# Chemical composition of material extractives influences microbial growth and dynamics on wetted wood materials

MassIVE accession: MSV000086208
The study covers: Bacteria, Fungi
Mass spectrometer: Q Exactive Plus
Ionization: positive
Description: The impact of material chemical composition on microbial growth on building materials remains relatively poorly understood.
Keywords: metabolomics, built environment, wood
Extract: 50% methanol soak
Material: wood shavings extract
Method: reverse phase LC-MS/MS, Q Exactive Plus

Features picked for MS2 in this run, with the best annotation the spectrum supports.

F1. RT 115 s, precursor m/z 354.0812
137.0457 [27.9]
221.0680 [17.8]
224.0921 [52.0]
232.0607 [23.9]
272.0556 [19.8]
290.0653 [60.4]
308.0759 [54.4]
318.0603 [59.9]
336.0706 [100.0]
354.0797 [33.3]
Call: Ion C15H16NO9+, likely [M+H]+ of C15H15NO9; structure open. (p = 0.82).
Annotated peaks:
  221.0680: C11H11NO4+•
  224.0921: C11H14NO4+
  232.0607: C12H10NO4+
  272.0556: C14H10NO5+
  290.0653: C14H12NO6+
  308.0759: C14H14NO7+
  318.0603: C15H12NO7+
  336.0706: C15H14NO8+
  354.0797: precursor

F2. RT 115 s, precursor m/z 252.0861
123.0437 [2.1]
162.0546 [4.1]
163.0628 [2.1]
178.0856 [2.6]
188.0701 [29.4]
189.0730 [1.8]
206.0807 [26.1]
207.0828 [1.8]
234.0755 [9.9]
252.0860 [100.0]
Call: Ion formula C12H14NO5+; adduct and structure open. (p = 1.00).
Annotated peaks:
  123.0437: C7H7O2+
  162.0546: C9H8NO2+
  178.0856: C10H12NO2+
  188.0701: C11H10NO2+
  206.0807: C11H12NO3+
  234.0755: C12H12NO4+
  252.0860: precursor

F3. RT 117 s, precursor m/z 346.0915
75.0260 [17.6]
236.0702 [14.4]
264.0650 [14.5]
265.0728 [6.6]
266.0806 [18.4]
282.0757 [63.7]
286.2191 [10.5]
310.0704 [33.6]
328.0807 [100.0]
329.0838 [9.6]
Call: Ion C17H16NO7+, likely [M+H]+ of C17H15NO7; structure open. (p = 0.95).
Annotated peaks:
  236.0702: C15H10NO2+
  264.0650: C16H10NO3+
  266.0806: C16H12NO3+
  282.0757: C16H12NO4+
  310.0704: C17H12NO5+
  328.0807: C17H14NO6+

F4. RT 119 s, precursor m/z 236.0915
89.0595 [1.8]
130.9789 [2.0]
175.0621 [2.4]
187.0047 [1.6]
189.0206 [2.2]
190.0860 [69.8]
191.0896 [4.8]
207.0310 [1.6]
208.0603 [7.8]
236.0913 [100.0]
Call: Ion C12H14NO4+, likely [M+H]+ of C12H13NO4; structure open. Likely class: Carboxylic acids and derivatives. (p = 0.93).
Ranked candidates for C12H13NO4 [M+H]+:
  30% 2-(2-oxopropanoylamino)-3-phenylpropanoic acid, CC(=O)C(=O)NC(Cc1ccccc1)C(=O)O
  9% 2-[[(2S)-oxirane-2-carbonyl]amino]-3-phenylpropanoic acid, O=C(O)C(Cc1ccccc1)NC(=O)C1CO1
  61% something else
Annotated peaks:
  190.0860: C11H12NO2+
  208.0603: C10H10NO4+
  236.0913: precursor

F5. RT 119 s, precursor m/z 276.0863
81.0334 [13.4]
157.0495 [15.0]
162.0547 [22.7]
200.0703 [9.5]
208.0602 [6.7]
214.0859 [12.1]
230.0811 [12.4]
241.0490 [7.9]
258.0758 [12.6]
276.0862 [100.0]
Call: Ion C14H14NO5+, likely [M+H]+ of C14H13NO5; structure open. Likely class: Tetrahydroisoquinolines. (p = 0.98).
Annotated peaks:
  81.0334: C5H5O+
  157.0495: C7H9O4+
  162.0547: C9H8NO2+
  200.0703: C12H10NO2+
  208.0602: C10H10NO4+
  214.0859: C13H12NO2+
  230.0811: C13H12NO3+
  241.0490: C14H9O4+
  258.0758: C14H12NO4+
  276.0862: precursor

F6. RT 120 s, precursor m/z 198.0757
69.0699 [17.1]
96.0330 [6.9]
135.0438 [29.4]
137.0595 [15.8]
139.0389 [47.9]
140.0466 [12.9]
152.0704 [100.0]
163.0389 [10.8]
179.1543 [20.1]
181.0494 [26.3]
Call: Ion C9H12NO4+, likely [M+H]+ of C9H11NO4; structure open. Likely class: Carboxylic acids and derivatives. (p = 0.96).
Ranked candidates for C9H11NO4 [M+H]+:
  42% dopa, NC(Cc1ccc(O)c(O)c1)C(=O)O
  58% something else
Annotated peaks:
  69.0699: C5H9+
  135.0438: C8H7O2+
  137.0595: C8H9O2+
  139.0389: C7H7O3+
  140.0466: C7H8O3+•
  152.0704: C8H10NO2+
  163.0389: C9H7O3+
  181.0494: C9H9O4+

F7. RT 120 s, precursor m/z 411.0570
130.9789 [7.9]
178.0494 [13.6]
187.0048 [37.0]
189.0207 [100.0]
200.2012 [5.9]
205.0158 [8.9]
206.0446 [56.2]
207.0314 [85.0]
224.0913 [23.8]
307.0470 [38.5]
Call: No annotation.

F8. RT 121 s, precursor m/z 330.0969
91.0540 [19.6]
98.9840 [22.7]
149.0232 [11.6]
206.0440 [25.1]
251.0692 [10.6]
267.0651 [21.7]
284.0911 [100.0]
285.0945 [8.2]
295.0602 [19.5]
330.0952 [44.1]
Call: Ion C17H16NO6+, likely [M+H]+ of C17H15NO6; structure open. (p = 0.91).
Annotated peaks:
  91.0540: C7H7+
  149.0232: C8H5O3+
  206.0440: C10H8NO4+
  251.0692: C16H11O3+
  267.0651: C16H11O4+
  284.0911: C16H14NO4+
  295.0602: C17H11O5+
  330.0952: precursor

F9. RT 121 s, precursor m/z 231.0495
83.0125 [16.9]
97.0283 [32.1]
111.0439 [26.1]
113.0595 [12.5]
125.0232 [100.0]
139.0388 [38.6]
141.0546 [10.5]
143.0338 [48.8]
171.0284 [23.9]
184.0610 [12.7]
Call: Ion formula C9H11O7+; adduct and structure open. (p = 1.00).
Annotated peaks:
  83.0125: C4H3O2+
  97.0283: C5H5O2+
  111.0439: C6H7O2+
  113.0595: C6H9O2+
  125.0232: C6H5O3+
  139.0388: C7H7O3+
  141.0546: C7H9O3+
  143.0338: C6H7O4+
  171.0284: C7H7O5+

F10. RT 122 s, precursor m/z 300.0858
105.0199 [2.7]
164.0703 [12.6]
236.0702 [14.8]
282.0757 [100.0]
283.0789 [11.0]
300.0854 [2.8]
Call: Ion C16H14NO5+, likely [M+H]+ of C16H13NO5; structure open. (p = 0.73).
Annotated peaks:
  164.0703: C9H10NO2+
  236.0702: C15H10NO2+
  282.0757: C16H12NO4+
  300.0854: precursor

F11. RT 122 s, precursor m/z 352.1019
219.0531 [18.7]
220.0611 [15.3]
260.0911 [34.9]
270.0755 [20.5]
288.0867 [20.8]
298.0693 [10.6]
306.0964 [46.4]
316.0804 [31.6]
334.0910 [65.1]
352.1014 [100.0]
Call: Ion C16H18NO8+, likely [M+H]+ of C16H17NO8; structure open. (p = 0.74).
Annotated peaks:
  219.0531: C11H9NO4+•
  220.0611: C11H10NO4+
  260.0911: C14H14NO4+
  270.0755: C15H12NO4+
  288.0867: C15H14NO5+
  298.0693: C16H12NO5+
  306.0964: C15H16NO6+
  316.0804: C16H14NO6+
  334.0910: C16H16NO7+
  352.1014: precursor

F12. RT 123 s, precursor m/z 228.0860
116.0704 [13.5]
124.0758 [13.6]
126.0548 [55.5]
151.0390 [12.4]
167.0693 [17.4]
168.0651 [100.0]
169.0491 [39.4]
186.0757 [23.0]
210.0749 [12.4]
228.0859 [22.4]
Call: Ion formula C10H14NO5+; adduct and structure open. (p = 0.99).
Annotated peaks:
  116.0704: C5H10NO2+
  124.0758: C7H10NO+
  126.0548: C6H8NO2+
  151.0390: C8H7O3+
  167.0693: C9H11O3+
  168.0651: C8H10NO3+
  169.0491: C8H9O4+
  186.0757: C8H12NO4+
  210.0749: C10H12NO4+
  228.0859: precursor

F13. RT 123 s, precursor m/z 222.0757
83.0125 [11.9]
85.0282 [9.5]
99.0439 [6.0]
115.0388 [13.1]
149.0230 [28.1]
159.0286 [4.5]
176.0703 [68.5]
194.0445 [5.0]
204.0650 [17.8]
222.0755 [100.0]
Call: Ion formula C11H12NO4+; adduct and structure open. (p = 1.00).
Annotated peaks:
  83.0125: C4H3O2+
  85.0282: C4H5O2+
  99.0439: C5H7O2+
  115.0388: C5H7O3+
  149.0230: C8H5O3+
  176.0703: C10H10NO2+
  194.0445: C9H8NO4+
  204.0650: C11H10NO3+
  222.0755: precursor

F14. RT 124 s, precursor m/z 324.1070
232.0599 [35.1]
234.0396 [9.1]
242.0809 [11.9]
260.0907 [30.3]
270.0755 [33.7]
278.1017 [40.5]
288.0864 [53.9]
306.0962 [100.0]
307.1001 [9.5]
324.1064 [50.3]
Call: Ion C15H18NO7+, likely [M+H]+ of C15H17NO7; structure open. (p = 0.95).
Annotated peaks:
  232.0599: C12H10NO4+
  234.0396: C11H8NO5+
  242.0809: C14H12NO3+
  260.0907: C14H14NO4+
  270.0755: C15H12NO4+
  278.1017: C14H16NO5+
  288.0864: C15H14NO5+
  306.0962: C15H16NO6+
  324.1064: precursor

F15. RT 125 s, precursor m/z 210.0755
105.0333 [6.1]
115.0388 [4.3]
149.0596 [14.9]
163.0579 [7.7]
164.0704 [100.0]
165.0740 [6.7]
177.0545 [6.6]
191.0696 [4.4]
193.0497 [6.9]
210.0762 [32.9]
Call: Ion C10H12NO4+, likely [M+H]+ of C10H11NO4; structure open. (p = 0.99).
Annotated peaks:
  105.0333: C7H5O+
  115.0388: C5H7O3+
  149.0596: C9H9O2+
  164.0704: C9H10NO2+
  193.0497: C10H9O4+
  210.0762: precursor

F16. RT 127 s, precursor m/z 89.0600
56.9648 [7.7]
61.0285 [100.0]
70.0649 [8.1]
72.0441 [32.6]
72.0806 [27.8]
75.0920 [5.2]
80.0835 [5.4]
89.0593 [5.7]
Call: Ion formula C4H9O2+; adduct and structure open. May be an in-source fragment. (p = 0.98).
Annotated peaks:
  61.0285: C2H5O2+
  89.0593: precursor

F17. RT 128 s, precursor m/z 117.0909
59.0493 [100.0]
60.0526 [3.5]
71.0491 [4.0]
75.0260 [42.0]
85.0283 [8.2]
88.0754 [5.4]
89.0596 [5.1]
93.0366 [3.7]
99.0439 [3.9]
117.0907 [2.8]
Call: Ion formula C6H13O2+; adduct and structure open. (p = 0.99).
Annotated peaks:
  59.0493: C3H7O+
  89.0596: C4H9O2+
  117.0907: precursor

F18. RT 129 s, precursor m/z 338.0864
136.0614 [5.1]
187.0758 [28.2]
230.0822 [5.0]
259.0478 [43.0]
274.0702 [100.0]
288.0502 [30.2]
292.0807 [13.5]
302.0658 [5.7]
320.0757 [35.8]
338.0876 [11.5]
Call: Ion C15H16NO8+, likely [M+H]+ of C15H15NO8; structure open. (p = 0.93).
Annotated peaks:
  187.0758: C12H11O2+
  259.0478: C13H9NO5+•
  274.0702: C14H12NO5+
  288.0502: C14H10NO6+
  292.0807: C14H14NO6+
  302.0658: C15H12NO6+
  320.0757: C15H14NO7+
  338.0876: precursor

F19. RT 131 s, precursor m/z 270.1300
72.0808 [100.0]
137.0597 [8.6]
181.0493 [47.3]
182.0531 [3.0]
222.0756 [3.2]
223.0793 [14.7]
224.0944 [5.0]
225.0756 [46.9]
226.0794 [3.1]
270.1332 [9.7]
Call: No annotation.

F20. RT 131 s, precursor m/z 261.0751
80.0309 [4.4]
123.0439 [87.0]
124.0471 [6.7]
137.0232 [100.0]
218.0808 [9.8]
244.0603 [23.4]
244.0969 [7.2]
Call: Ion C14H13O5+, likely [M+H]+ of C14H12O5; structure open. Likely class: Stilbenes. (p = 0.99).
Annotated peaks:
  123.0439: C7H7O2+
  137.0232: C7H5O3+

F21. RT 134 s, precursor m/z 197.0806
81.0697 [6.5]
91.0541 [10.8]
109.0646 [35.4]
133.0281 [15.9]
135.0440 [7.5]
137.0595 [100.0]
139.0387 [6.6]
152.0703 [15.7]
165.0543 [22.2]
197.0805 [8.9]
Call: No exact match. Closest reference: 1-(2-hydroxy-4,6-dimethoxyphenyl)-2-methoxyethan-1-one, COCC(=O)c1c(O)cc(OC)cc1OC ([M+H]+ 227.0914), shifted by -30.0106 (-CH2O). So [M+H]+ of C10H12O4. The link is tentative.
Annotated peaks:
  81.0697: C6H9+
  91.0541: C7H7+
  109.0646: C7H9O+
  133.0281: C8H5O2+
  135.0440: C8H7O2+
  137.0595: C8H9O2+
  165.0543: C9H9O3+
  197.0805: precursor

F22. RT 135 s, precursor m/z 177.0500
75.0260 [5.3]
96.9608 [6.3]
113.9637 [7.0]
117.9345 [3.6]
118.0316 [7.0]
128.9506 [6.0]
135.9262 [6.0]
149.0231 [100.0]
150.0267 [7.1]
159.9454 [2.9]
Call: Unknown.

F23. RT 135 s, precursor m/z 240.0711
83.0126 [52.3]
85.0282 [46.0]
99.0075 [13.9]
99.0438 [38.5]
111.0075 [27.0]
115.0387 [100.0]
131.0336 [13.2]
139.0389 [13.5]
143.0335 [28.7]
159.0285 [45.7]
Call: Ion C7H14NO8+, likely [M+NH4]+ of C7H10O8; structure open. (p = 0.99).
Annotated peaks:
  83.0126: C4H3O2+
  85.0282: C4H5O2+
  99.0075: C4H3O3+
  99.0438: C5H7O2+
  111.0075: C5H3O3+
  115.0387: C5H7O3+
  131.0336: C5H7O4+
  143.0335: C6H7O4+
  159.0285: C6H7O5+

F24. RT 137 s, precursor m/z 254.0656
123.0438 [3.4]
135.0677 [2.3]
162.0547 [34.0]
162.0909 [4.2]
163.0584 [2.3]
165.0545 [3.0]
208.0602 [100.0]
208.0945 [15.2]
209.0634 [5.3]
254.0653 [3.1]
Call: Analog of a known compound (O=C(O)CNC(Cc1ccc(O)cc1)C(=O)O); mass difference +13.9793, +O -H2. So [M+H]+ of C11H11NO6. Likely change: CH2 oxidized to a carbonyl. The link is tentative.
Annotated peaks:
  123.0438: C7H7O2+
  162.0547: C9H8NO2+
  165.0545: C9H9O3+
  208.0602: C10H10NO4+
  254.0653: precursor

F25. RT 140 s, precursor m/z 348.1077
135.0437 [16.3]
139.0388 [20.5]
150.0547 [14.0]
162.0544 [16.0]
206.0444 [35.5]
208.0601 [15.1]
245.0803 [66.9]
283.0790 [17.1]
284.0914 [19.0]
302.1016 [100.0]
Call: Ion C17H18NO7+, likely [M+H]+ of C17H17NO7; structure open. Likely class: Carboxylic acids and derivatives. (p = 0.98).
Annotated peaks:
  135.0437: C8H7O2+
  139.0388: C7H7O3+
  150.0547: C8H8NO2+
  162.0544: C9H8NO2+
  206.0444: C10H8NO4+
  208.0601: C10H10NO4+
  245.0803: C14H13O4+
  284.0914: C16H14NO4+
  302.1016: C16H16NO5+

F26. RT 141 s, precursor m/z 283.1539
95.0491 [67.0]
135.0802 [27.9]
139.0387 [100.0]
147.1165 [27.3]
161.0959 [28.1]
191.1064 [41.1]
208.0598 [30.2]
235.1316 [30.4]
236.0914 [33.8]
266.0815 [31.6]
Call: Ion C15H23O5+, likely [M+H]+ of C15H22O5; structure open. (p = 0.94).
Annotated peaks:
  95.0491: C6H7O+
  135.0802: C9H11O+
  139.0387: C7H7O3+
  147.1165: C11H15+
  161.0959: C11H13O+
  191.1064: C12H15O2+
  235.1316: C14H19O3+

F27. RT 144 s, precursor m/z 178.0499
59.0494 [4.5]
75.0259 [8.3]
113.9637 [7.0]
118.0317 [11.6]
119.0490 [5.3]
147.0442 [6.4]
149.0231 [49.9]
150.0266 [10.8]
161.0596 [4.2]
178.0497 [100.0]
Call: Ion formula C9H8NO3+; adduct and structure open. May be an in-source fragment. (p = 0.94).
Annotated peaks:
  119.0490: C8H7O+
  149.0231: C8H5O3+
  178.0497: precursor

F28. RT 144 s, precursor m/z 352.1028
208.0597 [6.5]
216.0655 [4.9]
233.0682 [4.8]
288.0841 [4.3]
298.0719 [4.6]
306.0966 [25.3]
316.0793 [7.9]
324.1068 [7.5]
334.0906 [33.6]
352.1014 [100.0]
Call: Tentative composition C16H18NO8+. (p = 0.81).
Annotated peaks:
  208.0597: C10H10NO4+
  216.0655: C12H10NO3+
  233.0682: C12H11NO4+•
  288.0841: C12H16O8+•
  298.0719: C16H12NO5+
  306.0966: C15H16NO6+
  316.0793: C16H14NO6+
  324.1068: C15H18NO7+
  334.0906: C16H16NO7+
  352.1014: precursor

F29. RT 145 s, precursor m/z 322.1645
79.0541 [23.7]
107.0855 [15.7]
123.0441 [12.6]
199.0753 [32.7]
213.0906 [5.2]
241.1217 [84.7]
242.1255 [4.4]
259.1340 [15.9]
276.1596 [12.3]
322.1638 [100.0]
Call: Ion formula C17H24NO5+; adduct and structure open. (p = 0.92).
Annotated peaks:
  79.0541: C6H7+
  107.0855: C8H11+
  123.0441: C7H7O2+
  213.0906: C14H13O2+
  241.1217: C16H17O2+
  259.1340: C16H19O3+
  276.1596: C16H22NO3+
  322.1638: precursor

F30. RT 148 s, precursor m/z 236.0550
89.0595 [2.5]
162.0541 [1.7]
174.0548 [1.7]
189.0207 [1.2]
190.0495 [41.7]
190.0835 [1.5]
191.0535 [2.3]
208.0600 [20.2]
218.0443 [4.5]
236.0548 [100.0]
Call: Ion C11H10NO5+, likely [M+H]+ of C11H9NO5; structure open. (p = 0.99).
Annotated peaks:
  162.0541: C9H8NO2+
  174.0548: C10H8NO2+
  190.0495: C10H8NO3+
  208.0600: C10H10NO4+
  218.0443: C11H8NO4+
  236.0548: precursor
